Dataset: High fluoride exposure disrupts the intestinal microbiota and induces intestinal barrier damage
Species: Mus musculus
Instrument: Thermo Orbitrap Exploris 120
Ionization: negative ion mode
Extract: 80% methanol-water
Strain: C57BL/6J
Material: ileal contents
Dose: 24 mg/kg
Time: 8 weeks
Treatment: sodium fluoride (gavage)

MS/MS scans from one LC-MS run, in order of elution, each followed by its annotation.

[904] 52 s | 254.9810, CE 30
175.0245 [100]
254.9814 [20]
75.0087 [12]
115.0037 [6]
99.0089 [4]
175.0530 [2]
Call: Likely formula C6H8O9S ([M-H]-, ion C6H7O9S-). Confidence 0.97.
Annotated peaks: 75.0087: C2H3O3-; 115.0037: C4H3O4-; 175.0245: C6H7O6-; 254.9814: C6H7O9S- (precursor)
Structure candidates for C6H8O9S [M-H]-, most likely first: ascorbic acid 2-sulfate, O=C1OC(C(O)CO)C(O)=C1OS(=O)(=O)O: 0.26; Ascorbic acid 3-sulfate, O=C1OC(C(O)CO)C(OS(=O)(=O)O)=C1O: 0.08; something else: 0.66

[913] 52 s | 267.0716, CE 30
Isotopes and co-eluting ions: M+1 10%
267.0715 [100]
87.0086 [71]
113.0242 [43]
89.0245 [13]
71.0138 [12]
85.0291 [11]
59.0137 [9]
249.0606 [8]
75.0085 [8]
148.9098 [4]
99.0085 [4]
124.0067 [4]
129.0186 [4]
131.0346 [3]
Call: Likely formula C9H16O9 ([M-H]-, ion C9H15O9-). Confidence 0.96.
Annotated peaks: 59.0137: C2H3O2-; 71.0138: C3H3O2-; 75.0085: C2H3O3-; 85.0291: C4H5O2-; 87.0086: C3H3O3-; 89.0245: C3H5O3-; 99.0085: C4H3O3-; 113.0242: C5H5O3-; 129.0186: C5H5O4-; 131.0346: C5H7O4-; 249.0606: C9H13O8-; 267.0715: C9H15O9- (precursor)
Structure candidates for C9H16O9 [M-H]-, most likely first: O=C(O)C1OC(OCC(O)CO)C(O)C(O)C1O (in silico): 0.06; O=C(O)C1OC(C(O)C(O)CO)C(O)C(O)C1O: 0.05; O=C(O)C1OC(OC(CO)CO)C(O)C(O)C1O (in silico): 0.04; something else: 0.85

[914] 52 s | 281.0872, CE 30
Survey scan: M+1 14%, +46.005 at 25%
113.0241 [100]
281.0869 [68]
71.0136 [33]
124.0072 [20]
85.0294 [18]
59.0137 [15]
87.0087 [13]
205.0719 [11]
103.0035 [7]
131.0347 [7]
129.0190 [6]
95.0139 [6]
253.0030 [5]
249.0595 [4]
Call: Likely formula C10H18O9 ([M-H]-, ion C10H17O9-). Confidence 0.97.
Annotated peaks: 59.0137: C2H3O2-; 71.0136: C3H3O2-; 85.0294: C4H5O2-; 87.0087: C3H3O3-; 95.0139: C5H3O2-; 103.0035: C3H3O4-; 113.0241: C5H5O3-; 129.0190: C5H5O4-; 131.0347: C5H7O4-; 205.0719: C8H13O6-; 281.0869: C10H17O9- (precursor)

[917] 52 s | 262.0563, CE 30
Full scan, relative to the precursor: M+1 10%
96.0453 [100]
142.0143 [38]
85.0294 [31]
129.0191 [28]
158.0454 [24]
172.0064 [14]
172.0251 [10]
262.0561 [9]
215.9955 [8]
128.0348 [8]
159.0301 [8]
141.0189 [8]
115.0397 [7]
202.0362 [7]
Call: Likely formula C9H13NO8 ([M-H]-, ion C9H12NO8-). Confidence 0.95.
Annotated peaks: 85.0294: C4H5O2-; 96.0453: C5H6NO-; 115.0397: C5H7O3-; 128.0348: C5H6NO3-; 129.0191: C5H5O4-; 141.0189: C6H5O4-; 142.0143: C5H4NO4-; 158.0454: C6H8NO4-; 159.0301: C6H7O5-; 172.0251: C6H6NO5-; 202.0362: C7H8NO6-; 262.0561: C9H12NO8- (precursor)
Structure candidates for C9H13NO8 [M-H]-, most likely first: Ascorbalamic acid, O=C(O)C1CC(O)(C2(O)OCC(O)C2O)C(=O)N1: 0.27; O=C1NC(=O)C(C2OC(CO)C(O)C(O)C2O)O1: 0.05; something else: 0.68

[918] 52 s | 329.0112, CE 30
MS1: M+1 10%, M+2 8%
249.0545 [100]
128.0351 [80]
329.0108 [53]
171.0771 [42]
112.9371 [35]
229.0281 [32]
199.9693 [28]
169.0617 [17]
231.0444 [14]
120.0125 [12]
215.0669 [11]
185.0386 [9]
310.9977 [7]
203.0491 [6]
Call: Likely formula C8H14N2O8S2 ([M-H]-, ion C8H13N2O8S2-). Likely class: Carboxylic acids and derivatives. Confidence 1.00.
Annotated peaks: 112.9371: HO3S2-; 120.0125: C3H6NO2S-; 128.0351: C5H6NO3-; 169.0617: C7H9N2O3-; 171.0771: C7H11N2O3-; 185.0386: C7H9N2O2S-; 199.9693: C3H6NO5S2-; 203.0491: C7H11N2O3S-; 215.0669: C8H11N2O5-; 229.0281: C8H9N2O4S-; 231.0444: C8H11N2O4S-; 249.0545: C8H13N2O5S-; 329.0108: C8H13N2O8S2- (precursor)
Structure candidates for C8H14N2O8S2 [M-H]-, most likely first: NC(CCC(=O)NC(CSS(=O)(=O)O)C(=O)O)C(=O)O (in silico): 0.22; NC(CSS(=O)(=O)O)C(=O)NC(CCC(=O)O)C(=O)O: 0.03; something else: 0.75

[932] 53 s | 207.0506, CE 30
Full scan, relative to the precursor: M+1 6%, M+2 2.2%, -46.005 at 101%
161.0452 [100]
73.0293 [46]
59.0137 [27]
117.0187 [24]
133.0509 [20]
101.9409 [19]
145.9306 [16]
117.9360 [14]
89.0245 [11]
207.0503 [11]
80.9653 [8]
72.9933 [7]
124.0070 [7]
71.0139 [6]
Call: Ion formula C7H11O7-; adduct and structure open. Confidence 1.00.
Annotated peaks: 59.0137: C2H3O2-; 71.0139: C3H3O2-; 72.9933: C2HO3-; 73.0293: C3H5O2-; 89.0245: C3H5O3-; 117.0187: C4H5O4-; 133.0509: C5H9O4-; 161.0452: C6H9O5-; 207.0503: C7H11O7- (precursor)

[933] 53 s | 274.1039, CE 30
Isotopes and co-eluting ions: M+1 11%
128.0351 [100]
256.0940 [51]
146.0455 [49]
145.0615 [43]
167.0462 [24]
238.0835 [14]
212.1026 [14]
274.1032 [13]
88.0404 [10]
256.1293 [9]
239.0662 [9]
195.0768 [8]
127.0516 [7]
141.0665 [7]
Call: Likely formula C10H17N3O6 ([M-H]-, ion C10H16N3O6-). Likely class: Carboxylic acids and derivatives. Confidence 0.98.
Annotated peaks: 88.0404: C3H6NO2-; 127.0516: C5H7N2O2-; 128.0351: C5H6NO3-; 141.0665: C6H9N2O2-; 145.0615: C5H9N2O3-; 146.0455: C5H8NO4-; 167.0462: C7H7N2O3-; 195.0768: C9H11N2O3-; 238.0835: C10H12N3O4-; 239.0662: C10H11N2O5-; 256.0940: C10H14N3O5-; 274.1032: C10H16N3O6- (precursor)
Structure candidates for C10H17N3O6 [M-H]-, most likely first: Gln-Glu, NC(=O)CCC(N)C(=O)NC(CCC(=O)O)C(=O)O: 0.08; glutamyl-gamma-glutamate, NC(CCC(=O)NC(=O)C(N)CCC(=O)O)C(=O)O: 0.04; gamma-Glutamylglutamine, NC(=O)CCC(NC(=O)CCC(N)C(=O)O)C(=O)O: 0.04; something else: 0.84

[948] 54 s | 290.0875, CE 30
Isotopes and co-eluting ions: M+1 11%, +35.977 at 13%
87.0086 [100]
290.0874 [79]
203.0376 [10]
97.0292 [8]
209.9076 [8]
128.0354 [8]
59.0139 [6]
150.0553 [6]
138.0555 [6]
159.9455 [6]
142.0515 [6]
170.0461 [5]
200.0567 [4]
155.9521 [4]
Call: Likely formula C11H17NO8 ([M-H]-, ion C11H16NO8-). Confidence 0.96.
Annotated peaks: 59.0139: C2H3O2-; 87.0086: C3H3O3-; 97.0292: C5H5O2-; 128.0354: C5H6NO3-; 138.0555: C7H8NO2-; 142.0515: C6H8NO3-; 150.0553: C8H8NO2-; 170.0461: C7H8NO4-; 200.0567: C8H10NO5-; 290.0874: C11H16NO8- (precursor)
Structure candidates for C11H17NO8 [M-H]-, most likely first: 5-N-Acetyl-2-deoxy-2,3-didehydro-neuraminic acid, CC(=O)NC1C(O)C=C(C(=O)O)OC1C(O)C(O)CO: 0.45; CC(=O)NC1C2CC(O)(OC1C(O)C(O)CO)C(=O)O2: 0.18; C=C(OC1C(O)C(CO)OC(O)C1NC(C)=O)C(=O)O: 0.06; CC(=O)NC(C1C=C(O)C(=O)O1)C(O)C(O)C(O)CO: 0.03; CC(=O)NC1C(O)CC2(O)OC1C(C(O)CO)OC2=O: 0.03; something else: 0.25

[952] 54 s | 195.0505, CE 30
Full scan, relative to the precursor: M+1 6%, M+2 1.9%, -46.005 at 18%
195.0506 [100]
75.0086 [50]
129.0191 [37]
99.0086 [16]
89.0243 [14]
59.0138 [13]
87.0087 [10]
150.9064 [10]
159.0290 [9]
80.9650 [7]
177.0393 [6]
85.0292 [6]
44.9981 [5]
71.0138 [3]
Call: Level 3: C6H12O7 | [M-H]- | Gluconic acid or isomer | O=C(O)C(O)C(O)C(O)C(O)CO. (Organic oxygen compounds > Organooxygen compounds).
Annotated peaks: 59.0138: C2H3O2-; 71.0138: C3H3O2-; 75.0086: C2H3O3-; 85.0292: C4H5O2-; 87.0087: C3H3O3-; 89.0243: C3H5O3-; 99.0086: C4H3O3-; 129.0191: C5H5O4-; 159.0290: C6H7O5-; 177.0393: C6H9O6-; 195.0506: C6H11O7- (precursor)

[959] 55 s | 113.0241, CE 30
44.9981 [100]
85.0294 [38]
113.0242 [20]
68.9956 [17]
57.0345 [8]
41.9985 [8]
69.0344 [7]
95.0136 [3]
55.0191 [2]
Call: Ion formula C5H5O3-; adduct and structure open. Confidence 0.97.
Annotated peaks: 44.9981: CHO2-; 57.0345: C3H5O-; 69.0344: C4H5O-; 85.0294: C4H5O2-; 113.0242: C5H5O3- (precursor)

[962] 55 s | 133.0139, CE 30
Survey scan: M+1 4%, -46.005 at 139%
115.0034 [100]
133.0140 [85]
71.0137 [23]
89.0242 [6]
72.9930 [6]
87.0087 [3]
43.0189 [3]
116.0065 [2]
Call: Level 2: Malic acid | C4H6O5 | [M-H]- | O=C(O)CC(O)C(=O)O.
Annotated peaks: 43.0189: C2H3O-; 71.0137: C3H3O2-; 72.9930: C2HO3-; 87.0087: C3H3O3-; 89.0242: C3H5O3-; 115.0034: C4H3O4-; 133.0140: C4H5O5- (precursor)

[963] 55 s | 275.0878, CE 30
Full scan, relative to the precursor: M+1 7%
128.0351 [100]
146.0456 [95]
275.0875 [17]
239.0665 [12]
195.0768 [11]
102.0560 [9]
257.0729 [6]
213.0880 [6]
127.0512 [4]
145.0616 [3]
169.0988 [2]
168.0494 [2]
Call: Ion formula C10H15N2O7-; adduct and structure open. Likely class: Carboxylic acids and derivatives. Confidence 1.00.
Annotated peaks: 102.0560: C4H8NO2-; 128.0351: C5H6NO3-; 146.0456: C5H8NO4-; 195.0768: C9H11N2O3-; 213.0880: C9H13N2O4-; 239.0665: C10H11N2O5-; 275.0875: C10H15N2O7- (precursor)

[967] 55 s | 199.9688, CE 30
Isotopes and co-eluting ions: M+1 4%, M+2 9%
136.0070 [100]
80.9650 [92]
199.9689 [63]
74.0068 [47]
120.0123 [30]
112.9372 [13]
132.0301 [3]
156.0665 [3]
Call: Level 2: Cysteine-S-sulfate | C3H7NO5S2 | [M-H]- | NC(CSS(=O)(=O)O)C(=O)O. Belongs to Organic acids and derivatives / Carboxylic acids and derivatives.
Annotated peaks: 74.0068: C2H4NS-; 80.9650: HO3S-; 112.9372: HO3S2-; 120.0123: C3H6NO2S-; 136.0070: C3H6NO3S-; 199.9689: C3H6NO5S2- (precursor)

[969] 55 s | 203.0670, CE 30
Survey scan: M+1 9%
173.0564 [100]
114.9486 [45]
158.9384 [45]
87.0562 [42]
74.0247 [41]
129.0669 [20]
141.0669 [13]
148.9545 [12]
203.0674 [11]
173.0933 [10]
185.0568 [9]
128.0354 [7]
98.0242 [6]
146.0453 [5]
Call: Likely formula C7H12N2O5 ([M-H]-, ion C7H11N2O5-). Likely class: Carboxylic acids and derivatives. Confidence 0.95.
Annotated peaks: 74.0247: C2H4NO2-; 87.0562: C3H7N2O-; 98.0242: C4H4NO2-; 128.0354: C5H6NO3-; 129.0669: C5H9N2O2-; 141.0669: C6H9N2O2-; 146.0453: C5H8NO4-; 173.0564: C6H9N2O4-; 185.0568: C7H9N2O4-; 203.0674: C7H11N2O5- (precursor)
Structure candidates for C7H12N2O5 [M-H]-, most likely first: 2-[[(2S)-2-acetamido-3-hydroxypropanoyl]amino]acetic acid, CC(=O)NC(CO)C(=O)NCC(=O)O: 0.53; 2-[(2-acetamidoacetyl)amino]-3-hydroxypropanoic acid, CC(=O)NCC(=O)NC(CO)C(=O)O: 0.04; something else: 0.43

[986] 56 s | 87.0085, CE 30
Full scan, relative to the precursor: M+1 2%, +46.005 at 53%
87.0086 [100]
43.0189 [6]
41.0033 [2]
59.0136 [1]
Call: Ion formula C3H3O3-; adduct and structure open. Confidence 1.00.
Annotated peaks: 41.0033: C2HO-; 43.0189: C2H3O-; 59.0136: C2H3O2-; 87.0086: C3H3O3- (precursor)

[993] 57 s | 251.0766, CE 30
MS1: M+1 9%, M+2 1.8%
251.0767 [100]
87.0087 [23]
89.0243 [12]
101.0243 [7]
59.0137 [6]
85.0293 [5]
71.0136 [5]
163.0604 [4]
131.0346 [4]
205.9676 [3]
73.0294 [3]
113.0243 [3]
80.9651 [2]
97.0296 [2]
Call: Ion formula C9H15O8-; adduct and structure open. Confidence 0.99.
Annotated peaks: 59.0137: C2H3O2-; 71.0136: C3H3O2-; 73.0294: C3H5O2-; 85.0293: C4H5O2-; 87.0087: C3H3O3-; 89.0243: C3H5O3-; 97.0296: C5H5O2-; 101.0243: C4H5O3-; 113.0243: C5H5O3-; 131.0346: C5H7O4-; 163.0604: C6H11O5-; 251.0767: C9H15O8- (precursor)

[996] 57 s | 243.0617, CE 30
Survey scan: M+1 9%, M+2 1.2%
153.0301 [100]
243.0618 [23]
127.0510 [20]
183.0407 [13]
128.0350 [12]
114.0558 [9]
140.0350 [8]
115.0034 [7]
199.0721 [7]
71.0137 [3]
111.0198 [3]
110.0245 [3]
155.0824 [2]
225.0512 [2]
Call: Ion formula C9H11N2O6-; adduct and structure open. Confidence 1.00.
Annotated peaks: 114.0558: C5H8NO2-; 115.0034: C4H3O4-; 127.0510: C5H7N2O2-; 128.0350: C5H6NO3-; 140.0350: C6H6NO3-; 153.0301: C6H5N2O3-; 183.0407: C7H7N2O4-; 199.0721: C8H11N2O4-; 243.0618: C9H11N2O6- (precursor)

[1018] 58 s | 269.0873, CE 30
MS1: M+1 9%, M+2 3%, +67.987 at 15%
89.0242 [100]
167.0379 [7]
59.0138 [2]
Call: Ion formula C9H17O9-; adduct and structure open. Confidence 0.99.
Annotated peaks: 89.0242: C3H5O3-

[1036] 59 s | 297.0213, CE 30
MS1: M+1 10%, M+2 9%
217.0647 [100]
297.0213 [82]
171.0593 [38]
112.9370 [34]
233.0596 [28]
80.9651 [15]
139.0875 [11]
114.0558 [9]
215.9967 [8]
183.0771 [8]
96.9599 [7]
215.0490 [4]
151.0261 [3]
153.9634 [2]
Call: Likely formula C8H14N2O6S2 ([M-H]-, ion C8H13N2O6S2-). Likely class: Carboxylic acids and derivatives. Confidence 1.00.
Annotated peaks: 80.9651: HO3S-; 96.9599: HO4S-; 112.9370: HO3S2-; 114.0558: C5H8NO2-; 139.0875: C7H11N2O-; 171.0593: C7H11N2OS-; 183.0771: C8H11N2O3-; 215.0490: C8H11N2O3S-; 215.9967: C7H6NO5S-; 217.0647: C8H13N2O3S-; 233.0596: C8H13N2O4S-; 297.0213: C8H13N2O6S2- (precursor)
Structure candidates for C8H14N2O6S2 [M-H]-, most likely first: NC(CSS(=O)(=O)O)C(=O)N1CCCC1C(=O)O (in silico): 0.22; something else: 0.78

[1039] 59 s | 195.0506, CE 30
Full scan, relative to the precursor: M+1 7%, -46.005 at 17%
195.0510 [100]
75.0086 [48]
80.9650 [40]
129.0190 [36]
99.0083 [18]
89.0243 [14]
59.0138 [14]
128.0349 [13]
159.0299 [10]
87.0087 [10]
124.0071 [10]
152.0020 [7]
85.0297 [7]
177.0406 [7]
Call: Ion formula C6H11O7-; adduct and structure open. Likely class: Organooxygen compounds. Confidence 1.00.
Annotated peaks: 59.0138: C2H3O2-; 75.0086: C2H3O3-; 85.0297: C4H5O2-; 87.0087: C3H3O3-; 89.0243: C3H5O3-; 99.0083: C4H3O3-; 129.0190: C5H5O4-; 159.0299: C6H7O5-; 177.0406: C6H9O6-; 195.0510: C6H11O7- (precursor)

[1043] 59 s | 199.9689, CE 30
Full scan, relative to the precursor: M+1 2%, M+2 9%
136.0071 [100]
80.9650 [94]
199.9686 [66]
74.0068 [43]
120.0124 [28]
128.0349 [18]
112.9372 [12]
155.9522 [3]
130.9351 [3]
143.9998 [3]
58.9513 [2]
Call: [M-H]-, C3H7NO5S2, NC(CSS(=O)(=O)O)C(=O)O, Cysteine-S-sulfate [level 2].
Annotated peaks: 74.0068: C2H4NS-; 80.9650: HO3S-; 112.9372: HO3S2-; 120.0124: C3H6NO2S-; 136.0071: C3H6NO3S-; 199.9686: C3H6NO5S2- (precursor)

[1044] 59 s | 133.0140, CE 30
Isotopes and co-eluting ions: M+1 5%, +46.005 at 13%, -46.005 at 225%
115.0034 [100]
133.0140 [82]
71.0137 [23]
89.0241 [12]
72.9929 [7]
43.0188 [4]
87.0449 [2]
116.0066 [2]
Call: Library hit: Malic acid; C4H6O5; [M-H]-; O=C(O)CC(O)C(=O)O. Compound class: Hydroxy acids and derivatives.
Annotated peaks: 43.0188: C2H3O-; 71.0137: C3H3O2-; 72.9929: C2HO3-; 89.0241: C3H5O3-; 115.0034: C4H3O4-; 133.0140: C4H5O5- (precursor)

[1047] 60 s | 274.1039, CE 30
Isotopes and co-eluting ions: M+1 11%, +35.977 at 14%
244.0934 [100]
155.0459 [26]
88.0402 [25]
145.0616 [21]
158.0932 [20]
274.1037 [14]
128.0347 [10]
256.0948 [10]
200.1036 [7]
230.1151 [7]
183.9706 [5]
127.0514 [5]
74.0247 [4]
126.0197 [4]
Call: Likely formula C10H17N3O6 ([M-H]-, ion C10H16N3O6-). Likely class: Polypeptides. Confidence 0.99.
Annotated peaks: 74.0247: C2H4NO2-; 88.0402: C3H6NO2-; 126.0197: C5H4NO3-; 127.0514: C5H7N2O2-; 128.0347: C5H6NO3-; 145.0616: C5H9N2O3-; 155.0459: C6H7N2O3-; 158.0932: C6H12N3O2-; 200.1036: C8H14N3O3-; 230.1151: C9H16N3O4-; 244.0934: C9H14N3O5-; 274.1037: C10H16N3O6- (precursor)

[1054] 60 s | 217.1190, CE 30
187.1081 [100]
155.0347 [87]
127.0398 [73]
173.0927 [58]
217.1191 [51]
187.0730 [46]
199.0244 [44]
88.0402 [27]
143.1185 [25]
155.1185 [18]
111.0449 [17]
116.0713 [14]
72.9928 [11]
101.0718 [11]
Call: Likely formula C9H18N2O4 ([M-H]-, ion C9H17N2O4-). Confidence 0.99.
Annotated peaks: 72.9928: C2HO3-; 88.0402: C3H6NO2-; 101.0718: C4H9N2O-; 111.0449: C6H7O2-; 116.0713: C5H10NO2-; 127.0398: C6H7O3-; 143.1185: C7H15N2O-; 155.1185: C8H15N2O-; 173.0927: C7H13N2O3-; 187.0730: C7H11N2O4-; 187.1081: C8H15N2O3-; 217.1191: C9H17N2O4- (precursor)

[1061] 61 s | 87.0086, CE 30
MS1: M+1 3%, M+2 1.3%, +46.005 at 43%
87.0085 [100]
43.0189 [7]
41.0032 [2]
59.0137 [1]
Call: Ion formula C3H3O3-; adduct and structure open. Confidence 1.00.
Annotated peaks: 41.0032: C2HO-; 43.0189: C2H3O-; 59.0137: C2H3O2-; 87.0085: C3H3O3- (precursor)

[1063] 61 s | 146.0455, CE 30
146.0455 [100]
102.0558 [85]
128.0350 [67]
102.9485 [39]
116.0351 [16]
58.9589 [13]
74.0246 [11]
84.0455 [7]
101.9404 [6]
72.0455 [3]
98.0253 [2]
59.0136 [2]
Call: Best structure, with high confidence: glutamic acid, NC(CCC(=O)O)C(=O)O (C5H9NO4, [M-H]-). Likely class: Carboxylic acids and derivatives. Confidence 0.90.
Annotated peaks: 74.0246: C2H4NO2- glycinate; 84.0455: C4H6NO-; 102.0558: C4H8NO2-; 116.0351: C4H6NO3-; 128.0350: C5H6NO3-; 146.0455: C5H8NO4- (precursor)
Structure candidates for C5H9NO4 [M-H]-, most likely first: glutamic acid, NC(CCC(=O)O)C(=O)O: 0.90; something else: 0.10

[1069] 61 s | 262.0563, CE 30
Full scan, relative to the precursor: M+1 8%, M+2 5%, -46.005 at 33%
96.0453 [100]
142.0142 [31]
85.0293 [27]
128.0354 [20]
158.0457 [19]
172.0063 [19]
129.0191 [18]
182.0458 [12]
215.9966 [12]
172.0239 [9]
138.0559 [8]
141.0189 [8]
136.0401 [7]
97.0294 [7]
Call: Ion formula C9H12NO8-; adduct and structure open. Confidence 0.99.
Annotated peaks: 85.0293: C4H5O2-; 96.0453: C5H6NO-; 97.0294: C5H5O2-; 128.0354: C5H6NO3-; 129.0191: C5H5O4-; 136.0401: C7H6NO2-; 138.0559: C7H8NO2-; 141.0189: C6H5O4-; 142.0142: C5H4NO4-; 158.0457: C6H8NO4-; 172.0239: C6H6NO5-; 182.0458: C8H8NO4-

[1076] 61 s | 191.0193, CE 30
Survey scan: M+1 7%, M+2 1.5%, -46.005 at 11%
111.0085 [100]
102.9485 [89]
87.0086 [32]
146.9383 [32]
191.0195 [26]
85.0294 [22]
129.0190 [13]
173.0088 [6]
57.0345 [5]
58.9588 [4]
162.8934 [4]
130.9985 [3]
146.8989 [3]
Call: [M-H]-, C6H8O7, O=C(O)CC(O)(CC(=O)O)C(=O)O, Citric acid [level 2]. Compound class: Organic acids and derivatives / Carboxylic acids and derivatives.
Annotated peaks: 57.0345: C3H5O-; 85.0294: C4H5O2-; 87.0086: C3H3O3-; 111.0085: C5H3O3-; 129.0190: C5H5O4-; 173.0088: C6H5O6-; 191.0195: C6H7O7- (precursor)

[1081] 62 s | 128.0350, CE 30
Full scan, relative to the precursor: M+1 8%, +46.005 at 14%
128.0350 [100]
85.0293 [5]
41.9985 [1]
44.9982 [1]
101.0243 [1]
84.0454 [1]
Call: Ion formula C5H6NO3-; adduct and structure open. May be an in-source fragment. Confidence 1.00.
Annotated peaks: 41.9985: CNO-; 44.9982: CHO2-; 84.0454: C4H6NO-; 85.0293: C4H5O2-; 101.0243: C4H5O3-; 128.0350: C5H6NO3- (precursor)

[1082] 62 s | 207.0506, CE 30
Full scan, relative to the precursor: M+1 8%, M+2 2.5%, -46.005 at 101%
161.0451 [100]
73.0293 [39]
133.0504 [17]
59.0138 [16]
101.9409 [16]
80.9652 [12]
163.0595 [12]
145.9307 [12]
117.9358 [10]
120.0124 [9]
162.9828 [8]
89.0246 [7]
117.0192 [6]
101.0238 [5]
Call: Ion formula C7H11O7-; adduct and structure open. Confidence 1.00.
Annotated peaks: 59.0138: C2H3O2-; 73.0293: C3H5O2-; 89.0246: C3H5O3-; 101.0238: C4H5O3-; 117.0192: C4H5O4-; 133.0504: C5H9O4-; 161.0451: C6H9O5-

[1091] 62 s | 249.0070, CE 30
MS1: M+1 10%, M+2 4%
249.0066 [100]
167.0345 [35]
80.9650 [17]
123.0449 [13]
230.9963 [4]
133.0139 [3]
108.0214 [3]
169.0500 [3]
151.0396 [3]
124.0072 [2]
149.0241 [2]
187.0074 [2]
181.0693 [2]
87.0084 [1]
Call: Ion formula C8H9O7S-; adduct and structure open. Confidence 1.00.
Annotated peaks: 80.9650: HO3S-; 123.0449: C7H7O2-; 133.0139: C4H5O5-; 149.0241: C8H5O3-; 151.0396: C8H7O3-; 167.0345: C8H7O4-; 169.0500: C8H9O4-; 187.0074: C7H7O4S-; 230.9963: C8H7O6S-; 249.0066: C8H9O7S- (precursor)

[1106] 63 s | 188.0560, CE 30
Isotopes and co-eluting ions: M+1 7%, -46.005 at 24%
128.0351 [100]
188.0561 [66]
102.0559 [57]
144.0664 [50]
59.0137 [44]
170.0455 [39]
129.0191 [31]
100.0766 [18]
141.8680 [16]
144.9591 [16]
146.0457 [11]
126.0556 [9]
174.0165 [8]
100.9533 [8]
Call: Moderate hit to N-acetyl-dl-glutamic acid, CC(=O)NC(CCC(=O)O)C(=O)O; C7H11NO5 as [M-H]-. The formula is firmer than the structure.
Annotated peaks: 59.0137: C2H3O2-; 100.0766: C5H10NO-; 102.0559: C4H8NO2-; 126.0556: C6H8NO2-; 128.0351: C5H6NO3-; 144.0664: C6H10NO3-; 146.0457: C5H8NO4-; 170.0455: C7H8NO4-; 188.0561: C7H10NO5- (precursor)

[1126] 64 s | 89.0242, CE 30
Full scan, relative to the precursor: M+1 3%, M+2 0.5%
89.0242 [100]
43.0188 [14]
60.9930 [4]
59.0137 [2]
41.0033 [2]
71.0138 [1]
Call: Ion formula C3H5O3-; adduct and structure open. May be an in-source fragment. Confidence 1.00.
Annotated peaks: 41.0033: C2HO-; 43.0188: C2H3O-; 59.0137: C2H3O2-; 60.9930: CHO3-; 71.0138: C3H3O2-; 89.0242: C3H5O3- (precursor)
